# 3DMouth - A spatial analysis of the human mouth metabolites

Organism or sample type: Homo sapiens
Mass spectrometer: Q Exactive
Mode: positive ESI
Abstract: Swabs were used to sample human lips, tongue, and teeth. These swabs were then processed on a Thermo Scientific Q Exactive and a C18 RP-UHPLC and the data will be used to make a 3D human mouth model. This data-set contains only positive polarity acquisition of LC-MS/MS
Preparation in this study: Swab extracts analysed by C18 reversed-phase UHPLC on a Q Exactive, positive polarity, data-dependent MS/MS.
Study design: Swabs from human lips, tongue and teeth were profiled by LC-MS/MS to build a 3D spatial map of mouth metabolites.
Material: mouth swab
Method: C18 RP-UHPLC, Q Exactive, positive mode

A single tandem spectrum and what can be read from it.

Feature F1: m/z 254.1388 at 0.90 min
89.060[21] [C4H9O2+] 114.092[34] [C6H12NO+] 133.088[9] [C6H13O3+] 149.071[22] 155.072[6] 158.118[19] [C8H16NO2+ (loss of C5H4O2)] 193.100[12] 208.133[100] [C12H18NO2+ (loss of CH2O2)] 209.137[18] 239.149[8]

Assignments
F1 (254.1388): Ion formula probably C13H20NO4+. Likely class: Carboxylic acids and derivatives. (p = 0.66)
